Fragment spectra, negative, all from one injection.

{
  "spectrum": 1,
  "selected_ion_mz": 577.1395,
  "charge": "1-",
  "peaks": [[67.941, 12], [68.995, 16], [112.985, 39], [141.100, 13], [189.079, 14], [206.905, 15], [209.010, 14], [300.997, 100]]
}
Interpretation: The ion is C21H28F3O15-. Another ion of the same compound would help confirm this. Elutes at 4.7 min. CE 40.
Assigned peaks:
- 209.010 = C3H7F2O8-
- 112.985 = C2F3O2-
- 68.995 = CF3-

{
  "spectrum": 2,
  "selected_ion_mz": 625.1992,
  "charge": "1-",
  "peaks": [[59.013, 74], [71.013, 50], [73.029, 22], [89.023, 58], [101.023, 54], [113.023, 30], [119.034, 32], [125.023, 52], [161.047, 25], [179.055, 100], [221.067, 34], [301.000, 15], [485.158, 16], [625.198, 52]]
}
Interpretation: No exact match. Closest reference: 3-[4-(beta-D-Glucopyranosyloxy)-3,5-dimethoxyphenyl]-2-propen-1-yl beta-D-glucopyranoside, COc1cc(C=CCOC2OC(CO)C(O)C(O)C2O)cc(OC)c1OC1OC(CO)C(O)C(O)C1O ([M+HCOO]- 579.1931), shifted by +46.0055 (+CH2O2). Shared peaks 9, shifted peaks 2. Likely C24H36O16, observed as [M+HCOO]-. The link is tentative. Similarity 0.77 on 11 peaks. Elutes at 4.8 min. CE 40.
Assigned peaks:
- 625.198 = precursor
- 179.055 = C6H11O6-
- 125.023 = C6H5O3-
- 119.034 = C4H7O4-
- 113.023 = C5H5O3-
- 101.023 = C4H5O3-
- 89.023 = C3H5O3-
- 73.029 = C3H5O2-
- 71.013 = C3H3O2-
- 59.013 = C2H3O2-

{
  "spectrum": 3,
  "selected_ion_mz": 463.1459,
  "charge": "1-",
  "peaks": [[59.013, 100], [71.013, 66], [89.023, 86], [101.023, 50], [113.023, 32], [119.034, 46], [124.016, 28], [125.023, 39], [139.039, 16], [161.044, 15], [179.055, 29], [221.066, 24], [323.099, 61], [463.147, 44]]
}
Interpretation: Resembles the [M-H]- spectrum of Orcinol gentiobioside (Cc1cc(O)cc(OC2OC(COC3OC(CO)C(O)C(O)C3O)C(O)C(O)C2O)c1, m/z 447.1508); the precursor differs by +O. (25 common, 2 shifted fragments) Likely C19H28O13, observed as [M-H]-. Likely change: an extra oxygen (hydroxylated or oxidized form). Elutes at 4.8 min. CE 40.
Assigned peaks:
- 463.147 = precursor
- 179.055 = C6H11O6-
- 161.044 = C6H9O5-
- 139.039 = C7H7O3-
- 125.023 = C6H5O3-
- 119.034 = C4H7O4-
- 113.023 = C5H5O3-
- 101.023 = C4H5O3-
- 89.023 = C3H5O3-
- 71.013 = C3H3O2-
- 59.013 = C2H3O2-

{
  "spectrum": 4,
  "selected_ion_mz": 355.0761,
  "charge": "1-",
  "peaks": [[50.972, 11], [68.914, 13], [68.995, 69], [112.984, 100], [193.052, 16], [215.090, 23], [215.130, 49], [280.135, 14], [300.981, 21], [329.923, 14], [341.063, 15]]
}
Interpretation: Ion C12H14F3N2O7-, likely [M+CF3COO]- of C10H14N2O5; structure open. Another ion of the same compound would help confirm this. Elutes at 4.8 min. CE 40.
Assigned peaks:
- 112.984 = C2F3O2-
- 68.995 = CF3-

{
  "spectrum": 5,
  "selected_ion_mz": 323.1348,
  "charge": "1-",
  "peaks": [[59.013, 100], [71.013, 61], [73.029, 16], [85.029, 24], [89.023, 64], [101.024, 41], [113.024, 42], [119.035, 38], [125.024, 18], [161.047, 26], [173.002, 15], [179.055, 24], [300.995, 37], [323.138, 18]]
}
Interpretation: The ion is C13H23O9-. Elutes at 4.8 min. CE 40.
Assigned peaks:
- 179.055 = C6H11O6-
- 125.024 = C6H5O3-
- 113.024 = C5H5O3-
- 101.024 = C4H5O3-
- 89.023 = C3H5O3-
- 85.029 = C4H5O2-
- 73.029 = C3H5O2-
- 71.013 = C3H3O2-
- 59.013 = C2H3O2-

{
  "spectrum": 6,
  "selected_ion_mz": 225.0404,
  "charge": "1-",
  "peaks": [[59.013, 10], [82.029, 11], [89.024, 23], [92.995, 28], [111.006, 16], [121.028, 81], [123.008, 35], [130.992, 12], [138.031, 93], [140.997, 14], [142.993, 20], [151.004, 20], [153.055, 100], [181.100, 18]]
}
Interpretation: The ion is C10H9O6-. Elutes at 4.9 min. CE 40.
Assigned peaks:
- 153.055 = C8H9O3- (C2O3 lost)
- 138.031 = C7H6O3-•
- 121.028 = C7H5O2-
- 89.024 = C3H5O3-
- 59.013 = C2H3O2-

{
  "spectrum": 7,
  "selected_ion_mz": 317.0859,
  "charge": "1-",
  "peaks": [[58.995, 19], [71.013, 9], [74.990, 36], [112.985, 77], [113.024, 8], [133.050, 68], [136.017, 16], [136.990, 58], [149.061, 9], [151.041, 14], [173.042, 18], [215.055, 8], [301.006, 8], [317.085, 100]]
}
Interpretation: The ion is C11H18NaO9-. Another ion of the same compound would help confirm this. Elutes at 4.9 min. CE 40.
Assigned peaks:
- 317.085 = precursor
- 215.055 = C9H11O6-
- 173.042 = C5H10NaO5-
- 149.061 = C9H9O2-
- 133.050 = C5H9O4-
- 113.024 = C5H5O3-
- 112.985 = C2H2NaO4-
- 71.013 = C3H3O2-

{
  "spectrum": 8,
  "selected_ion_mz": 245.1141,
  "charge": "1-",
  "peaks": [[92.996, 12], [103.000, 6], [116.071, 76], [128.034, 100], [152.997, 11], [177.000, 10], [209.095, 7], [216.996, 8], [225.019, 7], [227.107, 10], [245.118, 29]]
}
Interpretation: The ion is C10H17N2O5-. Elutes at 5.0 min. CE 40.
Assigned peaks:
- 128.034 = C5H6NO3-
- 116.071 = C5H10NO2-

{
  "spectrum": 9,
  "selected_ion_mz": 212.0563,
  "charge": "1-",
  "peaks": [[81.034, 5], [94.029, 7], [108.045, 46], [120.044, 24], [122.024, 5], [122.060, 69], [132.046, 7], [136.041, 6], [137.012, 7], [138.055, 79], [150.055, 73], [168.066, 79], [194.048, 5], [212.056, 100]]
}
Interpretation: The ion is C9H10NO5-. Elutes at 5.0 min. CE 40.
Assigned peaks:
- 212.056 = precursor
- 168.066 = C8H10NO3- (CO2 lost)
- 150.055 = C8H8NO2- (CH2O3 lost)
- 138.055 = C7H8NO2- (C2H2O3 lost)
- 122.060 = C7H8NO- (C2H2O4 lost)
- 122.024 = C6H4NO2- (C3H6O3 lost)
- 120.044 = C7H6NO- (C2H4O4 lost)
- 108.045 = C6H6NO-
- 94.029 = C5H4NO-
- 81.034 = C5H5O-

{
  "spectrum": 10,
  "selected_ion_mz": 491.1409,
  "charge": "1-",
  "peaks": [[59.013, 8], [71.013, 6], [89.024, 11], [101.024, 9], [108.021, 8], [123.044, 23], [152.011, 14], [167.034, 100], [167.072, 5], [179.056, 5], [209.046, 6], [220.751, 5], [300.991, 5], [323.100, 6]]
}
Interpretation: The ion is C20H27O14-. Class: Tannins. Elutes at 5.0 min. CE 40.
Assigned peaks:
- 167.034 = C8H7O4-
- 152.011 = C7H4O4-•
- 123.044 = C7H7O2-
- 101.024 = C4H5O3-
- 89.024 = C3H5O3-
- 71.013 = C3H3O2-
- 59.013 = C2H3O2-

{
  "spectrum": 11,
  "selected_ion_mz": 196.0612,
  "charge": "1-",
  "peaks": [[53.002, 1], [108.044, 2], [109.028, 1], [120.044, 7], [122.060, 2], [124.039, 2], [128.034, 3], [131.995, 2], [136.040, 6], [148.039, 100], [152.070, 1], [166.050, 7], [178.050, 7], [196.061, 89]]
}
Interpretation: Ion C9H10NO4-, likely [M-H]- of C9H11NO4; structure open. Elutes at 5.0 min. CE 40.
Assigned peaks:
- 196.061 = precursor
- 178.050 = C9H8NO3- (H2O lost)
- 166.050 = C8H8NO3- (CH2O lost)
- 148.039 = C8H6NO2- (CH4O2 lost)
- 136.040 = C7H6NO2- (C2H4O2 lost)
- 120.044 = C7H6NO- (C2H4O3 lost)

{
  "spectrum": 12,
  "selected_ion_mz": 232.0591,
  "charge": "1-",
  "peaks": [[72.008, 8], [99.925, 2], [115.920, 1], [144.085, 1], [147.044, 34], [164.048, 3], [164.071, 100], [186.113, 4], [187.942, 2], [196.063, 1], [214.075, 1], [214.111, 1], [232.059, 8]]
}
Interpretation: [M-H+HCOONa]- of C9H11NO2: Phenylalanine, NC(Cc1ccccc1)C(=O)O. Class: Carboxylic acids and derivatives. Another ion of the same compound would help confirm this. Elutes at 5.0 min. CE 40.
Assigned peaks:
- 232.059 = precursor
- 164.071 = C9H10NO2- (CHNaO2 lost)
- 147.044 = C9H7O2- (CH4NNaO2 lost)
- 72.008 = C2H2NO2-

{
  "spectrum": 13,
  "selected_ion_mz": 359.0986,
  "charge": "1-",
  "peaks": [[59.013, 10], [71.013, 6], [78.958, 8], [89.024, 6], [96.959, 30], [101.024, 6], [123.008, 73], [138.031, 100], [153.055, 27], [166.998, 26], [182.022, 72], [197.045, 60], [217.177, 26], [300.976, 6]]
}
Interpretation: The ion is C15H19O10-. Elutes at 5.1 min. CE 40.
Assigned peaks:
- 182.022 = C8H6O5-•
- 153.055 = C8H9O3-
- 138.031 = C7H6O3-•
- 101.024 = C4H5O3-
- 89.024 = C3H5O3-
- 71.013 = C3H3O2-
- 59.013 = C2H3O2-

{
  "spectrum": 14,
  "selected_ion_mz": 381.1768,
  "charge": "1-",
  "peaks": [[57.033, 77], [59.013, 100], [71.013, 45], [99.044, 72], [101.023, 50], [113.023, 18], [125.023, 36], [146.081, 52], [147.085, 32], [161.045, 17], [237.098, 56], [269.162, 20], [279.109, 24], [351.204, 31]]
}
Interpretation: The ion is C16H29O10-. Elutes at 5.1 min. CE 40.
Assigned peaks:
- 161.045 = C6H9O5-
- 125.023 = C6H5O3-
- 113.023 = C5H5O3-
- 101.023 = C4H5O3-
- 99.044 = C5H7O2-
- 71.013 = C3H3O2-
- 59.013 = C2H3O2-
- 57.033 = C3H5O-

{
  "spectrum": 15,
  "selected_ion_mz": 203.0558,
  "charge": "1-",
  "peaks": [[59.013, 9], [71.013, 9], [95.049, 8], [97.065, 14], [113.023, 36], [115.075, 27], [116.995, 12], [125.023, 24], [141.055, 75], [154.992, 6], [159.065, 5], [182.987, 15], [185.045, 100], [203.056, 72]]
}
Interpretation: The ion is C8H11O6-. Elutes at 5.1 min. CE 40.
Assigned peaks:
- 203.056 = precursor
- 185.045 = C8H9O5- (H2O lost)
- 159.065 = C7H11O4- (CO2 lost)
- 141.055 = C7H9O3- (CH2O3 lost)
- 125.023 = C6H5O3- (C2H6O3 lost)
- 115.075 = C6H11O2- (C2O4 lost)
- 113.023 = C5H5O3- (C3H6O3 lost)
- 97.065 = C6H9O-
- 95.049 = C6H7O-
- 71.013 = C3H3O2-
- 59.013 = C2H3O2-

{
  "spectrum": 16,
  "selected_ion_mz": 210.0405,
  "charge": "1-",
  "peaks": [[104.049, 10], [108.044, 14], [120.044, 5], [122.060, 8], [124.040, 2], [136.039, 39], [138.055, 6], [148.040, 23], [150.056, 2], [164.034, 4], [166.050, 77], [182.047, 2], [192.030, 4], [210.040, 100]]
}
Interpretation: The ion is C9H8NO5-. Elutes at 5.2 min. CE 40.
Assigned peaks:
- 210.040 = precursor
- 192.030 = C9H6NO4- (H2O lost)
- 166.050 = C8H8NO3- (CO2 lost)
- 164.034 = C8H6NO3- (CH2O2 lost)
- 148.040 = C8H6NO2- (CH2O3 lost)
- 138.055 = C7H8NO2- (C2O3 lost)
- 136.039 = C7H6NO2- (C2H2O3 lost)
- 122.060 = C7H8NO- (C2O4 lost)
- 120.044 = C7H6NO- (C2H2O4 lost)
- 108.044 = C6H6NO-
- 104.049 = C7H6N-

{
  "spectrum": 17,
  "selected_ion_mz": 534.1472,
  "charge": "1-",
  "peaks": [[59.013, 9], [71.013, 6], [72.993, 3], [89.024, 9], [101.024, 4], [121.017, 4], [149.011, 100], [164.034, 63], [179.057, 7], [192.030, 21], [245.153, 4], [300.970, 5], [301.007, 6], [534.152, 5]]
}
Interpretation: The ion is C21H28NO15-. Elutes at 5.2 min. CE 40.
Assigned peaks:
- 164.034 = C8H6NO3-
- 101.024 = C4H5O3-
- 89.024 = C3H5O3-
- 71.013 = C3H3O2-
- 59.013 = C2H3O2-

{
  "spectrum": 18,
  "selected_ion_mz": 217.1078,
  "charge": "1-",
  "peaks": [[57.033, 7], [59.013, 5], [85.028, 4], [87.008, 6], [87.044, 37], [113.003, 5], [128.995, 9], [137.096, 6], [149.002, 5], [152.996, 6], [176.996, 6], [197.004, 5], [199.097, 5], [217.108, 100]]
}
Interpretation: The ion is C10H17O5-. Elutes at 5.2 min. CE 40.
Assigned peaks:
- 217.108 = precursor
- 199.097 = C10H15O4- (H2O lost)
- 137.096 = C9H13O- (CH4O4 lost)
- 87.044 = C4H7O2-
- 87.008 = C3H3O3-
- 85.028 = C4H5O2-
- 59.013 = C2H3O2-
- 57.033 = C3H5O-

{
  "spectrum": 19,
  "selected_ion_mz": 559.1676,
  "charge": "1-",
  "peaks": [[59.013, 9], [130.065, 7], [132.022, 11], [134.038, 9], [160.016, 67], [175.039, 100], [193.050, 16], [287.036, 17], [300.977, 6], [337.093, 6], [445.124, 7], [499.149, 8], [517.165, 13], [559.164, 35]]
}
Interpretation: Ion C24H31O15-, likely [M-H]- of C24H32O15; structure open. Elutes at 5.3 min. CE 40.
Assigned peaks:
- 559.164 = precursor
- 175.039 = C10H7O3-
- 59.013 = C2H3O2-

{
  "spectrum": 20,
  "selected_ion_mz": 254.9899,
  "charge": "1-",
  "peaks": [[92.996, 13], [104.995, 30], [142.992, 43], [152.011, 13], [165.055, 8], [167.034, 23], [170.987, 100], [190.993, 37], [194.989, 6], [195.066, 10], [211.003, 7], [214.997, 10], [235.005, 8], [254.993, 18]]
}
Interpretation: The ion is C6H2F7O3-. Elutes at 5.3 min. CE 40.
Assigned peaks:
- 142.992 = C4F5-
- 104.995 = C4F3-
- 92.996 = C3F3-

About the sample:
Source: Triticum aestivum
Instrument: Thermo Q Exactive HF-X Orbitrap
Sample metadata: material: grain; extract: 80% methanol; strain: Zhengmai 7698; method: negative polarity, C18; cultivar: ZM7698; sample source: wheat grains
Study: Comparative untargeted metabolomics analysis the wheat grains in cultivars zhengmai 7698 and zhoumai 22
